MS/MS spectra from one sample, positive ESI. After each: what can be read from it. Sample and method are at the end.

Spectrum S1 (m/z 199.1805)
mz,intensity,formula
57.0343,12,C3H5O+
60.0451,6,C2H6NO+
69.0706,5,C5H9+
72.0450,8,C3H6NO+
74.0970,100,C4H12N+
83.0861,10,C6H11+
100.0760,31,C5H10NO+
128.9508,9,
152.0320,8,
155.9744,8,
172.0969,6,
177.9569,5,
194.9437,12,
199.1805,20,precursor
Annotation: Ion C11H23N2O+, likely [M+H]+ of C11H22N2O; structure open. Confidence 0.93. Elutes at 84 s.
Candidates for C11H22N2O [M+H]+, with the chance of each: 45% 3-cyclohexyl-1,1-diethylurea, CCN(CC)C(=O)NC1CCCCC1 | 55% something else

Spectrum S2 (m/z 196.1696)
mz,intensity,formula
70.0658,22,C4H8N+
72.0814,9,C4H10N+
74.0971,87,C4H12N+
81.0704,8,C6H9+
83.0859,8,C6H11+
93.0705,12,C7H9+
100.0761,27,C5H10NO+
121.1014,15,
138.1278,9,C9H16N+
142.9820,15,
154.9820,10,
165.0548,30,
174.9848,14,
196.1697,100,precursor
Annotation: Ion formula C12H22NO+; adduct and structure open. Confidence 0.97. Elutes at 86 s.

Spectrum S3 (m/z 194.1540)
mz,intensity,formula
70.0658,24,C4H8N+
93.0704,21,C7H9+
94.0656,44,C6H8N+
107.0858,17,C8H11+
110.0967,17,C7H12N+
121.1013,17,
135.0443,22,
135.1168,24,
136.1120,88,C9H14N+
142.9817,15,
165.0547,31,
177.1397,16,
178.1589,40,
194.1540,100,precursor
Annotation: Ion formula C12H20NO+; adduct and structure open. Confidence 0.91. Elutes at 86 s.

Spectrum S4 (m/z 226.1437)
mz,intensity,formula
58.0658,45,C3H8N+
60.0451,22,C2H6NO+
69.0705,36,C5H9+
93.0704,13,C7H9+
95.0858,12,C7H11+
107.0857,18,C8H11+
109.0651,17,C7H9O+
121.1015,19,
126.0913,32,C7H12NO+
133.1012,27,
138.1039,21,
150.1276,15,C10H16N+
151.1120,13,C10H15O+
226.1432,100,precursor
Annotation: Ion formula C12H20NO3+; adduct and structure open. Confidence 0.98. Elutes at 87 s.

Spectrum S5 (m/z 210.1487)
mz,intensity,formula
59.0498,25,C3H7O+
60.0450,54,C2H6NO+
93.0703,26,C7H9+
105.0702,22,C8H9+
107.0855,17,C8H11+
109.0650,21,C7H9O+
109.1014,15,C8H13+
123.1169,17,
133.1012,100,
150.0912,18,C9H12NO+
150.1277,19,C10H16N+
151.1118,30,C10H15O+
153.1274,17,C10H17O+
210.1487,52,precursor
Annotation: Ion formula C12H20NO2+; adduct and structure open. Confidence 1.00. Elutes at 87 s.

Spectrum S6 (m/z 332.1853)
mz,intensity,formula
60.0451,26,C2H6NO+
74.0970,32,C4H12N+
105.0699,11,C8H9+
143.0854,21,C11H11+
157.1011,49,
159.1163,11,
199.1481,60,C15H19+
216.1741,52,C15H22N+
217.1590,25,C15H21O+
227.1428,100,C16H19O+
228.1464,23,
258.1848,46,C17H24NO+
276.1953,18,C17H26NO2+
332.1852,16,precursor
Annotation: Ion formula C19H26NO4+; adduct and structure open. Confidence 0.98. Elutes at 88 s.

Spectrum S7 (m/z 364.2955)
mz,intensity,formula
60.0451,16,C2H6NO+
70.0657,4,C4H8N+
74.0969,12,C4H12N+
108.0810,5,C7H10N+
145.1015,4,
246.2217,15,C17H28N+
247.2238,4,
305.2582,100,C19H33N2O+
306.2652,19,
364.2962,29,precursor
Annotation: Ion formula C21H38N3O2+; adduct and structure open. Another ion of the same compound would help confirm this. Confidence 0.91. Elutes at 88 s.

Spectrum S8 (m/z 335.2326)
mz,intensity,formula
60.0451,29,C2H6NO+
74.0971,19,C4H12N+
143.0858,29,C11H11+
157.1011,89,
171.1164,17,
174.1275,20,C12H16N+
175.1122,17,C12H15O+
199.1481,94,C15H19+
200.1514,18,
216.1744,100,C15H22N+
217.1583,31,C15H21O+
258.1851,58,C17H24NO+
276.1945,18,
335.2331,33,precursor
Annotation: Best ion formula, uncertain: C19H31N2O3+. Confidence 0.65. Elutes at 89 s.

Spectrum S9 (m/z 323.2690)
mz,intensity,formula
60.0451,19,C2H6NO+
69.0704,13,C5H9+
70.0655,18,C4H8N+
74.0970,45,C4H12N+
93.0699,10,C7H9+
119.0856,10,C9H11+
124.0755,13,C7H10NO+
246.2216,98,C17H28N+
247.2243,22,
264.2321,100,C17H30NO+
265.2350,26,
305.2591,48,C19H33N2O+
306.2615,13,
323.2695,89,precursor
Annotation: Ion formula C19H35N2O2+; adduct and structure open. Confidence 0.94. Elutes at 89 s.

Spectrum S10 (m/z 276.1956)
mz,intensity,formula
58.0656,5,C3H8N+
70.0654,7,C4H8N+
95.0857,7,C7H11+
105.0699,6,C8H9+
107.0858,16,C8H11+
121.1011,6,
125.0960,9,C8H13O+
152.1072,8,C9H14NO+
159.1164,7,
201.1272,6,C14H17O+
217.1587,10,C15H21O+
218.1905,25,C15H24N+
258.1863,9,C17H24NO+
276.1955,100,precursor
Annotation: Ion formula C17H26NO2+; adduct and structure open. Confidence 0.96. May be an in-source fragment of S6. Elutes at 89 s.

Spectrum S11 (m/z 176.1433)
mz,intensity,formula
93.0704,9,C7H9+
104.0711,3,
105.0700,2,C8H9+
108.0811,17,C7H10N+
119.0857,3,C9H11+
128.0707,2,
133.1012,2,
135.1041,2,C9H13N+•
136.1121,2,C9H14N+
148.0971,5,
149.0124,2,
159.1169,8,
161.1326,2,
176.1434,100,precursor
Annotation: Ion formula C12H18N+; adduct and structure open. Confidence 0.99. Elutes at 89 s.

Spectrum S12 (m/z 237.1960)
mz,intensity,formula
121.1014,11,
136.1122,11,C9H14N+
178.1590,100,C12H20N+
179.1624,14,
237.1960,33,precursor
Annotation: Ion C14H25N2O+, likely [M+H]+ of C14H24N2O; structure open. Confidence 0.87. Elutes at 90 s.
Candidates for C14H24N2O [M+H]+, with the chance of each: 11% CC(=O)NC1(C)CCC2CC1C(C)=NC2(C)C | 89% something else

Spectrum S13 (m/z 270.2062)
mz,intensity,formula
58.0658,91,
60.0451,32,
69.0705,22,C5H9+
74.0970,37,
81.0704,26,C6H9+
93.0703,31,C7H9+
95.0859,31,C7H11+
107.0857,22,C8H11+
109.1013,53,C8H13+
135.1170,43,
208.1693,25,C13H22NO+
210.1849,27,C13H24NO+
252.1954,27,C15H26NO2+
270.2063,100,precursor
Annotation: Ion formula C15H28NO3+; adduct and structure open. Confidence 1.00. Elutes at 90 s.

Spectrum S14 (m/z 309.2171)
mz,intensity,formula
58.0658,30,C3H8N+
60.0450,100,C2H6NO+
74.0970,60,C4H12N+
93.0702,34,C7H9+
105.0699,21,C8H9+
109.1015,39,C8H13+
133.1012,93,
135.1169,30,
173.1322,33,
191.1436,51,C13H19O+
208.1692,100,C13H22NO+
250.1797,24,C15H24NO2+
254.1752,27,C14H24NO3+
309.2173,21,precursor
Annotation: Ion formula C17H29N2O3+; adduct and structure open. Another ion of the same compound would help confirm this. Confidence 0.97. Elutes at 91 s.

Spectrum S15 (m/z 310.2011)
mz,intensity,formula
58.0658,20,C3H8N+
60.0451,100,C2H6NO+
74.0970,74,C4H12N+
81.0704,13,C6H9+
93.0703,48,C7H9+
95.0859,14,C7H11+
133.1012,16,
135.1170,33,
153.1279,24,C10H17O+
215.1427,11,C15H19O+
219.8841,18,
254.1720,27,
292.1917,11,C17H26NO3+
310.2002,38,precursor
Annotation: Ion formula C17H28NO4+; adduct and structure open. Confidence 0.99. Elutes at 92 s.

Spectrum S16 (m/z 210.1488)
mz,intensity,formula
60.0451,86,C2H6NO+
81.0704,21,C6H9+
93.0704,43,C7H9+
105.0703,22,C8H9+
107.0859,36,C8H11+
109.0652,28,C7H9O+
109.1015,33,C8H13+
123.1169,28,
133.1013,93,
135.1174,13,
150.0915,18,C9H12NO+
150.1279,30,C10H16N+
151.1118,54,C10H15O+
210.1491,100,precursor
Annotation: Ion formula C12H20NO2+; adduct and structure open. Confidence 1.00. Elutes at 93 s.

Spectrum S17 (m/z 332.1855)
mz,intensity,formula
60.0451,20,C2H6NO+
74.0970,19,C4H12N+
143.0852,10,C11H11+
157.1011,95,
171.1169,10,
174.1276,34,C12H16N+
175.1116,27,C12H15O+
199.1480,66,C15H19+
216.1390,25,C14H18NO+
216.1745,100,C15H22N+
217.1585,22,C15H21O+
227.1427,43,C16H19O+
258.1850,52,C17H24NO+
276.1962,11,C17H26NO2+
Annotation: Ion formula C19H26NO4+; adduct and structure open. Confidence 0.98. Elutes at 93 s.

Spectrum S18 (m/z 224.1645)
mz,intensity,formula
60.0450,47,
81.0704,19,C6H9+
93.0701,19,C7H9+
95.0858,23,C7H11+
107.0859,35,C8H11+
121.1012,36,
132.0807,30,
147.1174,29,
149.0959,28,C10H13O+
155.9747,25,
165.0912,29,C10H13O2+
166.1224,21,C10H16NO+
219.9964,23,
224.1642,100,precursor
Annotation: Ion formula C13H22NO2+; adduct and structure open. Confidence 0.98. Elutes at 94 s.

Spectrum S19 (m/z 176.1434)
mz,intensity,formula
60.0451,3,
93.0703,13,C7H9+
104.0710,3,
105.0700,4,C8H9+
108.0810,24,C7H10N+
119.0858,5,C9H11+
128.0711,2,
133.1011,3,
148.0970,5,
150.1280,2,C10H16N+
158.0813,2,
159.1168,4,
161.1325,11,
176.1433,100,precursor
Annotation: Ion formula C12H18N+; adduct and structure open. Confidence 0.99. Elutes at 95 s.

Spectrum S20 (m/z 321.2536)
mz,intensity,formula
70.0658,33,C4H8N+
74.0970,22,C4H12N+
112.0760,19,C6H10NO+
122.0963,19,C8H12N+
136.1119,13,C9H14N+
192.1753,18,C13H22N+
204.1747,16,C14H22N+
244.2057,21,C17H26N+
246.2216,65,C17H28N+
262.2161,55,C17H28NO+
264.2319,69,C17H30NO+
303.2433,41,C19H31N2O+
305.2583,31,
321.2537,100,precursor
Annotation: Best ion formula, uncertain: C19H33N2O2+. Confidence 0.65. Elutes at 95 s.

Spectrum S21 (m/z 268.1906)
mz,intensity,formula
58.0658,58,
60.0451,56,
93.0703,40,C7H9+
95.0859,27,C7H11+
107.0857,30,C8H11+
109.1014,34,C8H13+
110.0969,30,
133.1011,91,
135.1167,57,
151.1119,29,C10H15O+
192.1748,30,C13H22N+
208.1697,71,C13H22NO+
252.1952,51,
268.1906,100,precursor
Annotation: Ion formula C15H26NO3+; adduct and structure open. Confidence 1.00. Elutes at 95 s.

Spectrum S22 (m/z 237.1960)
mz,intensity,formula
121.1014,12,
136.1121,12,C9H14N+
161.1325,4,
178.1590,100,C12H20N+
179.1622,14,
237.1960,35,precursor
Annotation: Ion C14H25N2O+, likely [M+H]+ of C14H24N2O; structure open. Confidence 0.87. Elutes at 96 s.
Candidates for C14H24N2O [M+H]+, with the chance of each: 11% CC(=O)NC1(C)CCC2CC1C(C)=NC2(C)C | 89% something else

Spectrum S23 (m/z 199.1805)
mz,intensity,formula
55.0549,6,C4H7+
57.0342,13,C3H5O+
72.0451,7,C3H6NO+
74.0970,100,C4H12N+
81.0704,5,C6H9+
83.0860,9,C6H11+
86.0604,5,C4H8NO+
100.0761,32,C5H10NO+
128.9506,10,
155.9747,8,
172.0966,8,
177.9558,5,
194.9435,13,
199.1801,24,precursor
Annotation: Ion C11H23N2O+, likely [M+H]+ of C11H22N2O; structure open. Likely class: Organic carbonic acids and derivatives. Confidence 0.93. Elutes at 96 s.
Candidates for C11H22N2O [M+H]+, with the chance of each: 45% 3-cyclohexyl-1,1-diethylurea, CCN(CC)C(=O)NC1CCCCC1 | 55% something else

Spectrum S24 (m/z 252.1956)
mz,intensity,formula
60.0451,100,C2H6NO+
70.0658,32,C4H8N+
93.0703,49,C7H9+
95.0860,19,C7H11+
107.0858,21,C8H11+
119.0857,19,C9H11+
133.1012,53,
135.1169,79,
152.1434,50,C10H18N+
153.1272,24,C10H17O+
173.1323,17,
175.1481,92,C13H19+
194.1537,30,C12H20NO+
252.1956,42,precursor
Annotation: Ion formula C15H26NO2+; adduct and structure open. Confidence 0.97. Elutes at 96 s.

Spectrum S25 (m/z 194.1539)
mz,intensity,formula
58.0658,5,C3H8N+
60.0450,100,C2H6NO+
70.0657,5,C4H8N+
79.0547,4,C6H7+
93.0703,83,C7H9+
94.0737,7,
107.0858,16,C8H11+
135.0441,12,
135.1168,44,
136.1208,5,
165.0546,5,
194.1539,66,precursor
Annotation: Ion formula C12H20NO+; adduct and structure open. Confidence 0.99. Elutes at 97 s.

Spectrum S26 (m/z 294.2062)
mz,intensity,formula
58.0658,20,C3H8N+
60.0451,42,C2H6NO+
74.0972,20,C4H12N+
105.0704,23,C8H9+
109.1017,22,C8H13+
119.0858,20,C9H11+
133.1014,23,
143.0856,28,C11H11+
157.1012,24,
159.1169,34,
175.1124,20,C12H15O+
199.1482,46,C15H19+
217.1585,32,C15H21O+
294.2063,100,precursor
Annotation: Ion formula C17H28NO3+; adduct and structure open. Confidence 0.98. Elutes at 99 s.

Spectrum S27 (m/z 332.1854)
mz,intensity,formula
60.0450,12,C2H6NO+
74.0970,38,C4H12N+
143.0854,10,C11H11+
157.1009,16,
171.1166,7,
175.1116,7,C12H15O+
199.1481,26,C15H19+
216.1751,18,C15H22N+
217.1581,11,C15H21O+
227.1430,100,C16H19O+
228.1464,18,
258.1841,12,
276.1949,10,
332.1861,14,precursor
Annotation: Ion formula C19H26NO4+; adduct and structure open. Confidence 0.98. Elutes at 99 s.

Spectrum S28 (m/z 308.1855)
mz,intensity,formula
58.0658,28,C3H8N+
59.0497,24,C3H7O+
60.0451,100,C2H6NO+
74.0970,29,C4H12N+
93.0704,52,C7H9+
108.0812,30,C7H10N+
133.1011,42,
135.1168,26,
153.1276,22,C10H17O+
173.1323,25,
208.1696,40,C13H22NO+
250.1805,34,C15H24NO2+
254.1753,33,C14H24NO3+
308.1848,53,precursor
Annotation: Ion formula C17H26NO4+; adduct and structure open. Confidence 1.00. Elutes at 100 s.

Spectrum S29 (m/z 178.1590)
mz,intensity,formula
58.0658,1,C3H8N+
70.0656,1,C4H8N+
81.0705,1,C6H9+
93.0703,1,C7H9+
105.0701,4,C8H9+
108.0810,4,C7H10N+
119.0857,4,C9H11+
121.1013,7,
133.1011,1,
136.1121,1,C9H14N+
150.1278,2,C10H16N+
161.1324,11,
162.1359,1,
178.1590,100,precursor
Annotation: Ion formula C12H20N+; adduct and structure open. Confidence 0.99. Elutes at 100 s.

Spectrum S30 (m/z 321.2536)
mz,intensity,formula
60.0450,15,C2H6NO+
70.0657,33,C4H8N+
74.0970,30,C4H12N+
112.0759,12,C6H10NO+
122.0967,17,C8H12N+
136.1119,15,C9H14N+
244.2054,23,C17H26N+
246.2214,99,C17H28N+
262.2164,79,C17H28NO+
263.2201,17,
264.2319,100,C17H30NO+
303.2426,33,C19H31N2O+
305.2581,51,
321.2536,95,precursor
Annotation: Best ion formula, uncertain: C19H33N2O2+. Confidence 0.65. Elutes at 101 s.

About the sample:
Source given for the study: environmental samples
Instrument: Q Exactive HF
Study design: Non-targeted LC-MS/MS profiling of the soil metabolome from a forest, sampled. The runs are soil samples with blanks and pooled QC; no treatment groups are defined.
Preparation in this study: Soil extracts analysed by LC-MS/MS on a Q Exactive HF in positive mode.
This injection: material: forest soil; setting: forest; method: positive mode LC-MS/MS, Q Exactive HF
Data set: Tuebingen Forest Soil Meta-Metabolome
Tags: Soil, Meta-Metabolome
Accession: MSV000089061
